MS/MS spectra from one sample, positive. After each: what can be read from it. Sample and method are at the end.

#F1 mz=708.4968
184.074 (100, C5H15NO4P+), 104.107 (66, C5H14NO+), 86.097 (11, C5H12N+), 690.486 (4), 60.082 (4), 125.000 (3), 112.896 (2)
Annotation?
[M+H]+ of PC O-32:6, C40H70NO7P (rule-based lipid annotation). RT 19.3 min.

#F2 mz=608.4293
467.410 (100, C29H55O4+), 95.086 (33, C7H11+), 71.086 (29, C5H11+), 57.071 (29, C4H9+), 109.102 (25, C8H13+), 183.174 (24, C12H23O+), 211.206 (19, C14H27O+), 85.102 (18, C6H13+), 81.071 (16, C6H9+), 97.102 (13, C7H13+), 83.086 (12, C6H11+), 123.117 (12, C9H15+), 89.060 (7), 112.896 (7), 226.217 (7, C14H28NO+), 111.117 (7, C8H15+), 67.055 (6, C5H7+), 69.071 (6, C5H9+)
What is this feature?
[M+H]+ of PE 26:0, C31H62NO8P (rule-based lipid annotation). RT 18.8 min.

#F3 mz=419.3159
71.086 (100, C5H11+), 149.023 (85, C8H5O3+), 85.102 (63, C6H13+), 57.071 (52, C4H9+), 107.050 (6, C7H7O+), 112.896 (2)
What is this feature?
Formula C26H42O4 ([M+H]+), rings plus double bonds: 6. No structure assigned. RT 19.0 min.

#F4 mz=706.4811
184.074 (100, C5H15NO4P+), 104.107 (65, C5H14NO+), 86.097 (14, C5H12N+), 112.896 (7), 125.000 (4, C2H6O4P+), 60.082 (4), 688.469 (3)
Annotation?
Level 3: PC O-32:7 | C40H68NO7P | [M+H]+. RT 18.6 min.

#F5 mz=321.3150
321.315 (100, C22H41O+ (precursor)), 97.102 (96, C7H13+), 83.086 (89, C6H11+), 69.071 (82, C5H9+), 95.086 (73, C7H11+), 81.071 (60, C6H9+), 109.102 (52, C8H13+), 303.305 (44), 111.117 (40, C8H15+), 57.071 (39, C4H9+), 123.117 (33, C9H15+), 135.117 (32, C10H15+), 121.102 (27, C9H13+), 71.086 (25, C5H11+), 67.055 (21, C5H7+), 55.055 (19, C4H7+), 149.133 (17, C11H17+), 137.133 (17, C10H17+)
Best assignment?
The ion is C22H41O+. Possibly formed in the source. RT 18.8 min.

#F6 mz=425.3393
425.339 (100, C27H46NaO2+ (precursor)), 95.086 (21, C7H11+), 57.071 (16, C4H9+), 71.086 (14, C5H11+), 81.071 (13, C6H9+), 109.102 (13, C8H13+), 112.896 (8), 97.102 (7, C7H13+), 67.055 (7, C5H7+), 83.086 (7, C6H11+), 89.061 (4), 135.117 (4, C10H15+), 167.034 (4), 111.117 (3, C8H15+), 145.949 (3), 204.851 (3), 383.063 (3), 69.071 (3, C5H9+)
Annotation?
The ion is C27H46NaO2+. Another ion of the same compound would help confirm this. RT 19.0 min.

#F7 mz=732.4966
184.074 (100, C5H15NO4P+), 104.107 (67, C5H14NO+), 86.097 (11, C5H12N+), 60.082 (4), 125.000 (3), 714.485 (3)
Which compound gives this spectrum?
ether phosphatidylcholine; PC O-34:8; C42H70NO7P; [M+H]+. RT 19.1 min.

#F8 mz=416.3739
129.055 (100, C6H9O3+), 71.086 (75, C5H11+), 111.045 (63, C6H7O2+), 147.065 (45, C6H11O4+), 85.102 (42, C6H13+), 57.071 (31, C4H9+), 101.060 (29, C5H9O2+), 255.196 (21), 114.893 (8), 97.102 (6, C7H13+), 112.896 (5), 83.086 (5, C6H11+), 283.264 (5, C18H35O2+), 307.803 (4), 128.063 (4), 120.918 (4)
What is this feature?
The ion is C24H50NO4+. RT 19.2 min.

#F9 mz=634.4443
493.425 (100), 95.086 (38, C7H11+), 183.174 (30, C12H23O+), 109.102 (28, C8H13+), 81.071 (22, C6H9+), 83.086 (21, C6H11+), 57.071 (21, C4H9+), 237.221 (17, C16H29O+), 71.086 (16, C5H11+), 97.102 (15, C7H13+), 85.102 (13, C6H13+), 121.101 (13, C9H13+), 69.071 (13, C5H9+), 67.055 (12, C5H7+), 123.117 (12, C9H15+), 135.117 (12, C10H15+), 226.217 (8, C14H28NO+), 111.117 (6, C8H15+)
Which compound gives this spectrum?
PE 28:1, C33H64NO8P, [M+H]+; phosphatidylethanolamine by its class-specific fragments. Only the total of carbons and double bonds is known. RT 19.1 min.

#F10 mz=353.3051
101.060 (100, C5H9O2+), 111.044 (98, C6H7O2+), 129.055 (38, C6H9O3+), 55.055 (21, C4H7+), 57.071 (20, C4H9+), 83.050 (18, C5H7O+), 71.086 (15, C5H11+), 85.102 (12, C6H13+), 147.065 (6), 83.086 (5, C6H11+)
Annotation?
The ion is C22H41O3+. RT 18.6 min.

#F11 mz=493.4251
95.086 (100, C7H11+), 81.070 (64, C6H9+), 57.071 (62, C4H9+), 109.101 (62, C8H13+), 83.086 (56, C6H11+), 71.086 (45, C5H11+), 69.071 (41, C5H9+), 85.102 (40, C6H13+), 67.055 (39, C5H7+), 97.101 (37, C7H13+), 121.101 (32, C9H13+), 135.117 (28, C10H15+), 183.174 (25, C12H23O+), 123.117 (24, C9H15+), 493.424 (20, C31H57O4+ (precursor)), 93.070 (14, C7H9+), 55.055 (14, C4H7+), 111.117 (13, C8H15+)
Which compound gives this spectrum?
The ion is C31H57O4+. Class: Glycerolipids. Co-elutes with F9, which gives this ion as a fragment: possibly formed in the source. RT 19.1 min.

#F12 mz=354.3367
90.056 (100, C3H8NO2+), 112.896 (10), 284.295 (6, C18H38NO+), 83.086 (5, C6H11+), 101.060 (5, C5H9O2+), 71.086 (4), 95.086 (3), 111.117 (3), 88.076 (3), 103.076 (3), 97.102 (3), 69.071 (3), 67.055 (3), 111.044 (3), 58.074 (3), 106.057 (2)
Which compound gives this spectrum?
Likely formula C22H43NO2 ([M+H]+, ion C22H44NO2+). RT 19.4 min.

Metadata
Organism listed for the study: Bathymodiolus antarcticus|1684310
Instrument: Q Exactive
Preparation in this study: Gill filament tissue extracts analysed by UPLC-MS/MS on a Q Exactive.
Material: gill filament
Study: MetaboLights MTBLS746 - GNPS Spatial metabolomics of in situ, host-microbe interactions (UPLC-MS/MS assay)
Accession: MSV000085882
